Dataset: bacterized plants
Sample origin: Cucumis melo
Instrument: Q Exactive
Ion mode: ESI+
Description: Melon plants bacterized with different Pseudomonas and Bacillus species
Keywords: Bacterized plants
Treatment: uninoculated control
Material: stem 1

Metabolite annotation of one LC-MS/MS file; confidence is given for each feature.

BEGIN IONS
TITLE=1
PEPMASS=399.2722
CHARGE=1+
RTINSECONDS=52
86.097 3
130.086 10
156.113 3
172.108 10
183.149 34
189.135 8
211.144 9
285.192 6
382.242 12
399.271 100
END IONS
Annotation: Ion C18H35N6O4+, likely [M+H]+ of C18H34N6O4; structure open.
Annotated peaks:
m/z 399.271 precursor
m/z 285.192 C13H25N4O3+
m/z 211.144 C11H19N2O2+
m/z 189.135 C7H17N4O2+
m/z 183.149 C10H19N2O+
m/z 172.108 C7H14N3O2+
m/z 156.113 C7H14N3O+
m/z 130.086 C6H12NO2+
m/z 86.097 C5H12N+

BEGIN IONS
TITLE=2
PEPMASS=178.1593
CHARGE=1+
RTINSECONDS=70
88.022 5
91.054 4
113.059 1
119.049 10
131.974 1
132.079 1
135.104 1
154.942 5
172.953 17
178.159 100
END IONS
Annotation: No confident match or formula.

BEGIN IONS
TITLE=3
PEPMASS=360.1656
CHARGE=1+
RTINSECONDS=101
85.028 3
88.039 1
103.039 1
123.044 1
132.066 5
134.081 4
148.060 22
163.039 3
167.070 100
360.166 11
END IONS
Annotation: The ion is best explained as C16H26NO8+.
Annotated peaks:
m/z 360.166 precursor
m/z 167.070 C9H11O3+

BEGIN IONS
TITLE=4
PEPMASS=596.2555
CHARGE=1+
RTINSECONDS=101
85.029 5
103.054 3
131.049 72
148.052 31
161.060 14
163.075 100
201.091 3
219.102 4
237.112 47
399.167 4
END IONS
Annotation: Ion C25H42NO15+, likely [M+NH4]+ of C25H38O15; structure open.
Annotated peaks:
m/z 237.112 C13H17O4+
m/z 163.075 C10H11O2+
m/z 161.060 C10H9O2+
m/z 148.052 C9H8O2+•
m/z 131.049 C9H7O+
m/z 85.029 C4H5O2+

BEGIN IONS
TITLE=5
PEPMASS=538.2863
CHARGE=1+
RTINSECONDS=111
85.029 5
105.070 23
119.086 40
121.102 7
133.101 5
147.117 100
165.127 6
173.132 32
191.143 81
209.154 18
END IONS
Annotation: Ion C24H44NO12+, likely [M+NH4]+ of C24H40O12; structure open.
Annotated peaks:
m/z 209.154 C13H21O2+
m/z 191.143 C13H19O+
m/z 173.132 C13H17+
m/z 165.127 C11H17O+
m/z 147.117 C11H15+
m/z 133.101 C10H13+
m/z 121.102 C9H13+
m/z 119.086 C9H11+
m/z 105.070 C8H9+
m/z 85.029 C4H5O2+

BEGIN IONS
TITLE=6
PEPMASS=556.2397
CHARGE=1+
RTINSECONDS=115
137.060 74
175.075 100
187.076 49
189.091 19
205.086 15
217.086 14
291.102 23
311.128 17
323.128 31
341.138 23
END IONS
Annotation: [M+NH4]+ of C26H34O12; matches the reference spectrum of COc1cc(C(O)C2COC(c3ccc(OC4OC(CO)C(O)C(O)C4O)c(OC)c3)C2CO)ccc1O. The spectrum does not separate it from olivil 4-O-glucopyranoside (COc1cc(CC2(O)COC(c3ccc(OC4OC(CO)C(O)C(O)C4O)c(OC)c3)C2CO)ccc1O). Compound class: Lignans, neolignans and related compounds / Lignan glycosides.
Annotated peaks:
m/z 291.102 C19H15O3+
m/z 217.086 C13H13O3+
m/z 205.086 C12H13O3+
m/z 189.091 C12H13O2+
m/z 187.076 C12H11O2+
m/z 175.075 C11H11O2+
m/z 137.060 C8H9O2+

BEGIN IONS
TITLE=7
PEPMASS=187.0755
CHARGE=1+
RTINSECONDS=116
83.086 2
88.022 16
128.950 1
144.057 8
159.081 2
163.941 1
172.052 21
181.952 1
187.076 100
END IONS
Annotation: Ion formula C12H11O2+; adduct and structure open.
Annotated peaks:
m/z 187.076 precursor
m/z 172.052 C11H8O2+•
m/z 159.081 C11H11O+ (CO lost)
m/z 144.057 C10H8O+•

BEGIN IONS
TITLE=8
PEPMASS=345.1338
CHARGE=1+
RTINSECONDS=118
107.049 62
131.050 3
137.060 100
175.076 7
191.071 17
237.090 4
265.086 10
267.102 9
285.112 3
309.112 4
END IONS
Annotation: Ion formula C19H21O6+; adduct and structure open.
Annotated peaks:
m/z 267.102 C17H15O3+ (C2H6O3 lost)
m/z 265.086 C17H13O3+ (C2H8O3 lost)
m/z 191.071 C11H11O3+
m/z 175.076 C11H11O2+
m/z 137.060 C8H9O2+
m/z 107.049 C7H7O+
